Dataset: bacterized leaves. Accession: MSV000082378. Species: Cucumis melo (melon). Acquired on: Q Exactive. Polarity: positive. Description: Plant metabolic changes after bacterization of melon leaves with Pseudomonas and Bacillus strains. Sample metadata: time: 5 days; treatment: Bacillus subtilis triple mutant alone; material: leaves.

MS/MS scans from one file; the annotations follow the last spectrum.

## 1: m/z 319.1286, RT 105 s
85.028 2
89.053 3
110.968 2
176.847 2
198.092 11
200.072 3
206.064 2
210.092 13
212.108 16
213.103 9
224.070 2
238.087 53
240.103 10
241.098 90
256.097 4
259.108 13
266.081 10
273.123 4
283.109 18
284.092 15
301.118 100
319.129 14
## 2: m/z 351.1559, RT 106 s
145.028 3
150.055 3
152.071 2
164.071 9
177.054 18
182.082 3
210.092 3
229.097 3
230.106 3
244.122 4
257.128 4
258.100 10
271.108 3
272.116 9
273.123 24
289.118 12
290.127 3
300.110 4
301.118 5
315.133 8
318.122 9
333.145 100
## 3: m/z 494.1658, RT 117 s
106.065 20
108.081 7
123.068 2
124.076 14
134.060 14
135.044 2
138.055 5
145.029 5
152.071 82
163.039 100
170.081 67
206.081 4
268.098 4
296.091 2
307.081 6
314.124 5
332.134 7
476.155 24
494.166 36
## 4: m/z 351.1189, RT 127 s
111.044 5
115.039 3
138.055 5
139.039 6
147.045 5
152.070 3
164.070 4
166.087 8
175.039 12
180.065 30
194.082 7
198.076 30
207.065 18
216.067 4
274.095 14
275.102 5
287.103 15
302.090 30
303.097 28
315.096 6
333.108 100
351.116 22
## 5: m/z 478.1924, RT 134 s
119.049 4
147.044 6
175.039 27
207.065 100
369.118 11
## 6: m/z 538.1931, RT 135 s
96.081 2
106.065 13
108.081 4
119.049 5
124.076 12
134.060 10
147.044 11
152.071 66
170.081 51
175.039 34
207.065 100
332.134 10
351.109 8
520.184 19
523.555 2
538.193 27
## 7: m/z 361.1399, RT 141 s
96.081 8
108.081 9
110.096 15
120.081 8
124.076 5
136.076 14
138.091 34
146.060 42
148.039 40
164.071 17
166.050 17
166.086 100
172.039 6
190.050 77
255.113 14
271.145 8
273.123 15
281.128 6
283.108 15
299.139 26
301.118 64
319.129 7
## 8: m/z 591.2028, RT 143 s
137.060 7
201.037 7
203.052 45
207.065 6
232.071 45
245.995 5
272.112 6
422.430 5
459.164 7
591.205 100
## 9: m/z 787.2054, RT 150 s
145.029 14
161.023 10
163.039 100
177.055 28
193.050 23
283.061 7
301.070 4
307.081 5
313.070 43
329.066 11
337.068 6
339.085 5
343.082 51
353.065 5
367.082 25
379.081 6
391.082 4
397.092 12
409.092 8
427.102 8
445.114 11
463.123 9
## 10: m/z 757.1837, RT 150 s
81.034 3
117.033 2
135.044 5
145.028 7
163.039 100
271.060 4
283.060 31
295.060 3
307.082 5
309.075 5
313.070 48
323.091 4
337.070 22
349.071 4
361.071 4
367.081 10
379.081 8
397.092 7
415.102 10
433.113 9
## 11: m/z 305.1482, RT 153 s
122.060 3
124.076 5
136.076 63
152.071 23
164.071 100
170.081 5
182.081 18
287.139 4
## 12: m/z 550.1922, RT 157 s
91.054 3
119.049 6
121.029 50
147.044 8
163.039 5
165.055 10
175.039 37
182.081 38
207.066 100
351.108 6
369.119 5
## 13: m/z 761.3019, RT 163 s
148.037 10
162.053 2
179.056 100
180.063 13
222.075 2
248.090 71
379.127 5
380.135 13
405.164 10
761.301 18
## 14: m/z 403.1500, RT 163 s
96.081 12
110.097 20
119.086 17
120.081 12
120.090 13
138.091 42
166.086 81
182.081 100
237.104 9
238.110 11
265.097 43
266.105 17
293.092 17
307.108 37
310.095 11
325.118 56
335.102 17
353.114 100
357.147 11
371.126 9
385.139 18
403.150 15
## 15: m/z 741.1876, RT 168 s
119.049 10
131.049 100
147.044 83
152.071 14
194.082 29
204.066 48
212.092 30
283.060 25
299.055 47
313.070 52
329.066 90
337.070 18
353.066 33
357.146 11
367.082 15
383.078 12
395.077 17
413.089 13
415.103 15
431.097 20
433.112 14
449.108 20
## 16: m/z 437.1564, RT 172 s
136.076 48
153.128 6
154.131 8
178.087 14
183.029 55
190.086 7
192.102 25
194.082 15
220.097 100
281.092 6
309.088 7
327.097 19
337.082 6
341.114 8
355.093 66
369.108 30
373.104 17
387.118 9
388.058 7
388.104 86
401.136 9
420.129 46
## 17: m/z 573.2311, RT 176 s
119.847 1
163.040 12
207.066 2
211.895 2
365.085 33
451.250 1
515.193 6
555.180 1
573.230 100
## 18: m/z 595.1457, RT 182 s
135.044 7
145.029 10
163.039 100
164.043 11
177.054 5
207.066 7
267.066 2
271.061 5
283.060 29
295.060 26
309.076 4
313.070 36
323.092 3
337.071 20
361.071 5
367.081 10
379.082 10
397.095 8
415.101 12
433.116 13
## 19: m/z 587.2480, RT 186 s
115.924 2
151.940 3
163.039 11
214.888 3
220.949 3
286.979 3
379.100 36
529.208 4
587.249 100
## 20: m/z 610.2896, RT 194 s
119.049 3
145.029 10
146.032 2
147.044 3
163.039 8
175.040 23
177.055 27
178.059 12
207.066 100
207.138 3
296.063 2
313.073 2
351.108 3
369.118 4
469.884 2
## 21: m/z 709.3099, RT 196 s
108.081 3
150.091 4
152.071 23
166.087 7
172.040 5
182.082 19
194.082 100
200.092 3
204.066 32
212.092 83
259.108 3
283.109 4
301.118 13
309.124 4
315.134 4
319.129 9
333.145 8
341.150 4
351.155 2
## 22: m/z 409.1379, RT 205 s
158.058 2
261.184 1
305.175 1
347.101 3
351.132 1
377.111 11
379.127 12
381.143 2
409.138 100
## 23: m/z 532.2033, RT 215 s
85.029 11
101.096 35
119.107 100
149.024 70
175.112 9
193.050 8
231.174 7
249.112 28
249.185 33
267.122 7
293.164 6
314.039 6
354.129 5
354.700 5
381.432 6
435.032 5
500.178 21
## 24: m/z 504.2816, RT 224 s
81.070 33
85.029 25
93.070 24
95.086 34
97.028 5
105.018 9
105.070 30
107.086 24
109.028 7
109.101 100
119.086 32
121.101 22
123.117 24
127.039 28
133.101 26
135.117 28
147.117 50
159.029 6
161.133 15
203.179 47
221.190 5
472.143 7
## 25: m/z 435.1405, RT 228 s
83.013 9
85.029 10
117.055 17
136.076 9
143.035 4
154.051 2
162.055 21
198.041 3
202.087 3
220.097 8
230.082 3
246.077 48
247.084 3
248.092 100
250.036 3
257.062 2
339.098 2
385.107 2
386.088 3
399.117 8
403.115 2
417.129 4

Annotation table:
1 (319.1286): Ion formula probably C16H19N2O5+. This ion alone may not settle the call.
Peak assignments: 319.129 = precursor | 301.118 = C16H17N2O4+ loss of H2O | 284.092 = C16H14NO4+ loss of H2O + NH3 | 266.081 = C16H12NO3+ loss of 2 H2O + NH3 | 259.108 = C14H15N2O3+ loss of C2H4O2 | 241.098 = C14H13N2O2+ loss of C2H6O3 | 240.103 = C15H14NO2+ loss of CH5NO3 | 238.087 = C15H12NO2+ loss of CH7NO3 | 213.103 = C13H13N2O+ | 212.108 = C14H14NO+ | 210.092 = C14H12NO+ | 198.092 = C13H12NO+
2 (351.1559): Ion C17H23N2O6+, likely [M+H]+ of C17H22N2O6; structure open.
Peak assignments: 333.145 = C17H21N2O5+ loss of H2O | 315.133 = C17H19N2O4+ loss of 2 H2O | 301.118 = C16H17N2O4+ loss of CH6O2 | 289.118 = C15H17N2O4+ loss of C2H6O2 | 273.123 = C15H17N2O3+ loss of C2H6O3 | 257.128 = C15H17N2O2+ loss of C2H6O4 | 177.054 = C10H9O3+ | 164.071 = C9H10NO2+
3 (494.1658): Ion formula C23H28NO11+; adduct and structure open.
Peak assignments: 494.166 = precursor | 476.155 = C23H26NO10+ loss of H2O | 332.134 = C14H22NO8+ | 314.124 = C14H20NO7+ | 307.081 = C15H15O7+ | 206.081 = C11H12NO3+ | 170.081 = C8H12NO3+ | 163.039 = C9H7O3+ | 152.071 = C8H10NO2+ | 145.029 = C9H5O2+ | 138.055 = C7H8NO2+ | 134.060 = C8H8NO+ | 124.076 = C7H10NO+ | 108.081 = C7H10N+ | 106.065 = C7H8N+
4 (351.1189): Ion formula C16H19N2O7+; adduct and structure open.
Peak assignments: 351.116 = precursor | 333.108 = C16H17N2O6+ loss of H2O | 303.097 = C15H15N2O5+ loss of CH4O2 | 302.090 = C15H14N2O5+• | 287.103 = C15H15N2O4+ loss of CH2O2 + H2O | 275.102 = C14H15N2O4+ loss of C2H4O3 | 274.095 = C14H14N2O4+• | 207.065 = C11H11O4+ | 198.076 = C9H12NO4+ | 194.082 = C10H12NO3+ | 180.065 = C9H10NO3+ | 175.039 = C10H7O3+ | 166.087 = C9H12NO2+ | 147.045 = C9H7O2+ | 139.039 = C7H7O3+ | 138.055 = C7H8NO2+ | 111.044 = C6H7O2+
5 (478.1924): C20H32NO12+ fits the precursor and fragments; [M+NH4]+ of C20H28O12. Structure not assigned.
Peak assignments: 369.118 = C17H21O9+ | 207.065 = C11H11O4+ | 175.039 = C10H7O3+ | 147.044 = C9H7O2+
6 (538.1931): Ion C25H32NO12+, likely [M+H]+ of C25H31NO12; structure open.
Peak assignments: 538.193 = precursor | 520.184 = C25H30NO11+ loss of H2O | 351.109 = C17H19O8+ | 332.134 = C14H22NO8+ | 207.065 = C11H11O4+ | 175.039 = C10H7O3+ | 170.081 = C8H12NO3+ | 152.071 = C8H10NO2+ | 147.044 = C9H7O2+ | 134.060 = C8H8NO+ | 124.076 = C7H10NO+ | 119.049 = C8H7O+ | 106.065 = C7H8N+
Structure candidates for C25H31NO12 [M+H]+, most likely first: COc1cc(C=CC(=O)OCC2OC(OCc3cnc(C)c(O)c3CO)C(O)C(O)C2O)cc(OC)c1O (in silico): 19% | not listed: 81%
7 (361.1399): Ion C18H21N2O6+, likely [M+H]+ of C18H20N2O6; structure open.
Peak assignments: 319.129 = C16H19N2O5+ loss of C2H2O | 301.118 = C16H17N2O4+ loss of C2H4O2 | 299.139 = C17H19N2O3+ loss of CH2O3 | 283.108 = C16H15N2O3+ loss of C2H6O3 | 281.128 = C17H17N2O2+ loss of CH4O4 | 273.123 = C15H17N2O3+ loss of C3H4O3 | 271.145 = C16H19N2O2+ loss of C2H2O4 | 255.113 = C15H15N2O2+ | 190.050 = C10H8NO3+ | 172.039 = C10H6NO2+ | 166.086 = C9H12NO2+ | 166.050 = C8H8NO3+ | 164.071 = C9H10NO2+ | 148.039 = C8H6NO2+ | 146.060 = C9H8NO+ | 138.091 = C8H12NO+ | 136.076 = C8H10NO+ | 124.076 = C7H10NO+ | 120.081 = C8H10N+ | 110.096 = C7H12N+ | 108.081 = C7H10N+ | 96.081 = C6H10N+
8 (591.2028): Ion C27H36NaO13+, likely [M+Na]+ of C27H36O13; structure open.
Peak assignments: 591.205 = precursor | 459.164 = C22H28NaO9+ | 232.071 = C11H13NaO4+• | 207.065 = C11H11O4+ | 203.052 = C6H12NaO6+ | 201.037 = C6H10NaO6+ | 137.060 = C8H9O2+
Structure candidates for C27H36O13 [M+Na]+, most likely first: Guaiacylglycerol beta-sinapyl ether 7-O-glucoside, COc1cc(C(OC2OC(CO)C(O)C(O)C2O)C(CO)Oc2c(OC)cc(C=CCO)cc2OC)ccc1O: 47% | COc1cc(C=CCO)ccc1OC(CO)C(OC1OC(CO)C(O)C(O)C1O)c1cc(OC)c(O)c(OC)c1: 4% | COc1cc(C(O)C(COC2OC(CO)C(O)C(O)C2O)Oc2c(OC)cc(C=CCO)cc2OC)ccc1O: 4% | not listed: 45%
9 (787.2054): Ion C37H39O19+, likely [M+H]+ of C37H38O19; structure open.
Peak assignments: 463.123 = C22H23O11+ | 445.114 = C22H21O10+ | 427.102 = C22H19O9+ | 409.092 = C22H17O8+ | 397.092 = C21H17O8+ | 391.082 = C22H15O7+ | 379.081 = C21H15O7+ | 367.082 = C20H15O7+ | 353.065 = C19H13O7+ | 343.082 = C18H15O7+ | 339.085 = C19H15O6+ | 329.066 = C17H13O7+ | 313.070 = C17H13O6+ | 307.081 = C15H15O7+ | 283.061 = C16H11O5+ | 193.050 = C10H9O4+ | 177.055 = C10H9O3+ | 163.039 = C9H7O3+ | 161.023 = C9H5O3+ | 145.029 = C9H5O2+
Structure candidates for C37H38O19 [M+H]+, most likely first: COc1cc(-c2cc(=O)c3c(O)c(C4OC(CO)C(O)C(O)C4OC4OC(COC(=O)C=Cc5ccc(O)c(O)c5)C(O)C(O)C4O)c(O)cc3o2)ccc1O (in silico): 9% | COc1cc2oc(-c3ccc(O)c(O)c3)cc(=O)c2c(O)c1C1OC(CO)C(O)C(O)C1OC1OC(COC(=O)C=Cc2ccc(O)c(O)c2)C(O)C(O)C1O (in silico): 6% | not listed: 85%
10 (757.1837): Formula only (level 4): C32H36O21, [M+H]+.
Peak assignments: 433.113 = C21H21O10+ | 415.102 = C21H19O9+ | 397.092 = C21H17O8+ | 379.081 = C21H15O7+ | 367.081 = C20H15O7+ | 361.071 = C21H13O6+ | 337.070 = C19H13O6+ | 323.091 = C19H15O5+ | 313.070 = C17H13O6+ | 309.075 = C18H13O5+ | 307.082 = C15H15O7+ | 283.060 = C16H11O5+ | 271.060 = C15H11O5+ | 163.039 = C9H7O3+ | 145.028 = C9H5O2+ | 135.044 = C8H7O2+
11 (305.1482): Ion formula C16H21N2O4+; adduct and structure open.
Peak assignments: 182.081 = C9H12NO3+ | 170.081 = C8H12NO3+ | 164.071 = C9H10NO2+ | 152.071 = C8H10NO2+ | 136.076 = C8H10NO+ | 124.076 = C7H10NO+
12 (550.1922): Ion formula probably C26H32NO12+.
Peak assignments: 369.119 = C17H21O9+ | 351.108 = C17H19O8+ | 207.066 = C11H11O4+ | 182.081 = C9H12NO3+ | 175.039 = C10H7O3+ | 165.055 = C9H9O3+ | 163.039 = C9H7O3+ | 147.044 = C9H7O2+ | 121.029 = C7H5O2+ | 119.049 = C8H7O+
13 (761.3019): Unknown.
14 (403.1500): Ion formula probably C20H23N2O7+. This ion alone may not settle the call.
Peak assignments: 403.150 = precursor | 385.139 = C20H21N2O6+ loss of H2O | 353.114 = C19H17N2O5+ loss of CH6O2 | 335.102 = C19H15N2O4+ loss of CH8O3 | 325.118 = C18H17N2O4+ loss of C2H6O3 | 310.095 = C17H14N2O4+• | 307.108 = C18H15N2O3+ loss of C2H8O4 | 293.092 = C17H13N2O3+ | 266.105 = C16H14N2O2+• | 265.097 = C16H13N2O2+ | 238.110 = C15H14N2O+• | 182.081 = C9H12NO3+ | 166.086 = C9H12NO2+ | 138.091 = C8H12NO+ | 120.081 = C8H10N+ | 119.086 = C9H11+ | 110.097 = C7H12N+ | 96.081 = C6H10N+
15 (741.1876): Formula C24H40N2O22S ([M+H]+), rings plus double bonds: 6. No structure assigned.
Peak assignments: 431.097 = C13H23N2O12S+ | 413.089 = C9H21N2O16+ | 383.078 = C8H19N2O15+ | 357.146 = C19H21N2O5+ | 212.092 = C10H14NO4+ | 204.066 = C11H10NO3+ | 194.082 = C10H12NO3+ | 152.071 = C8H10NO2+ | 147.044 = C9H7O2+ | 131.049 = C9H7O+ | 119.049 = C8H7O+
16 (437.1564): Ion formula probably C20H25N2O9+.
Peak assignments: 420.129 = C20H22NO9+ loss of NH3 | 401.136 = C20H21N2O7+ loss of 2 H2O | 388.104 = C19H18NO8+ loss of CH7NO | 387.118 = C19H19N2O7+ loss of CH6O2 | 373.104 = C18H17N2O7+ loss of C2H8O2 | 369.108 = C19H17N2O6+ loss of CH8O3 | 355.093 = C18H15N2O6+ loss of C2H10O3 | 341.114 = C18H17N2O5+ loss of C2H8O4 | 337.082 = C18H13N2O5+ | 327.097 = C17H15N2O5+ | 309.088 = C17H13N2O4+ | 220.097 = C12H14NO3+ | 194.082 = C10H12NO3+ | 192.102 = C11H14NO2+ | 190.086 = C11H12NO2+ | 183.029 = C8H7O5+ | 178.087 = C10H12NO2+ | 153.128 = C10H17O+ | 136.076 = C8H10NO+
17 (573.2311): Ion C28H38NaO11+, likely [M+Na]+ of C28H38O11; structure open.
Peak assignments: 573.230 = precursor | 365.085 = C15H18NaO9+ | 207.066 = C11H11O4+ | 163.040 = C9H7O3+
Structure candidates for C28H38O11 [M+Na]+, most likely first: CC(C=CC1(O)C(C)CC(=O)CC1(C)C)OC1OC(COC(=O)C=Cc2ccc(O)c(O)c2)C(O)C(O)C1O: 48% | CC(=O)CCC1=C(C)C(O)C(OC2OC(COC(=O)C=Cc3ccc(O)c(O)c3)C(O)C(O)C2O)CC1(C)C (in silico): 5% | not listed: 47%
18 (595.1457): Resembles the [M+H]+ spectrum of Vitexin 2''-O-p-coumarate (O=C(C=Cc1ccc(O)cc1)OC1C(c2c(O)cc(O)c3c(=O)cc(-c4ccc(O)cc4)oc23)OC(CO)C(O)C1O, m/z 579.1497); the precursor differs by +O. Formula C30H26O13, [M+H]+. The formula is firmer than the structure.
Peak assignments: 379.082 = C21H15O7+ | 367.081 = C20H15O7+ | 337.071 = C19H13O6+ | 323.092 = C19H15O5+ | 313.070 = C17H13O6+ | 309.076 = C18H13O5+ | 295.060 = C17H11O5+ | 283.060 = C16H11O5+ | 271.061 = C15H11O5+ | 267.066 = C16H11O4+ | 163.039 = C9H7O3+ | 135.044 = C8H7O2+
19 (587.2480): Ion C29H40NaO11+, likely [M+Na]+ of C29H40O11; structure open.
Peak assignments: 587.249 = precursor | 379.100 = C16H20NaO9+ | 163.039 = C9H7O3+
20 (610.2896): Ion C30H44NO12+, likely [M+NH4]+ of C30H40O12; structure open.
Peak assignments: 207.066 = C11H11O4+ | 177.055 = C10H9O3+ | 175.040 = C10H7O3+ | 163.039 = C9H7O3+ | 145.029 = C9H5O2+
21 (709.3099): Unassigned.
22 (409.1379): Ion C20H22N2NaO6+, likely [M+Na]+ of C20H22N2O6; structure open.
Peak assignments: 409.138 = precursor | 381.143 = C19H22N2NaO5+ loss of CO | 379.127 = C19H20N2NaO5+ loss of CH2O | 377.111 = C19H18N2NaO5+ loss of CH4O | 351.132 = C18H20N2NaO4+ loss of C2H2O2 | 347.101 = C18H16N2NaO4+ loss of C2H6O2 | 158.058 = C8H9NNaO+
23 (532.2033): Ion formula C23H34NO13+; adduct and structure open.
Peak assignments: 500.178 = C22H30NO12+ loss of CH4O | 267.122 = C14H19O5+ | 249.185 = C16H25O2+ | 249.112 = C14H17O4+ | 231.174 = C16H23O+ | 193.050 = C10H9O4+ | 175.112 = C12H15O+ | 149.024 = C8H5O3+ | 119.107 = C6H15O2+ | 101.096 = C6H13O+ | 85.029 = C4H5O2+
24 (504.2816): Ion C24H42NO10+, likely [M+NH4]+ of C24H38O10; structure open.
Peak assignments: 221.190 = C15H25O+ | 203.179 = C15H23+ | 161.133 = C12H17+ | 159.029 = C6H7O5+ | 147.117 = C11H15+ | 135.117 = C10H15+ | 133.101 = C10H13+ | 127.039 = C6H7O3+ | 123.117 = C9H15+ | 121.101 = C9H13+ | 119.086 = C9H11+ | 109.101 = C8H13+ | 109.028 = C6H5O2+ | 107.086 = C8H11+ | 105.070 = C8H9+ | 105.018 = C3H5O4+ | 97.028 = C5H5O2+ | 95.086 = C7H11+ | 93.070 = C7H9+ | 85.029 = C4H5O2+ | 81.070 = C6H9+
25 (435.1405): Formula C20H22N2O9 ([M+H]+), rings plus double bonds: 11. No structure assigned.
Peak assignments: 248.092 = C13H14NO4+ | 246.077 = C13H12NO4+ | 220.097 = C12H14NO3+ | 162.055 = C9H8NO2+ | 136.076 = C8H10NO+ | 117.055 = C5H9O3+ | 85.029 = C4H5O2+ | 83.013 = C4H3O2+
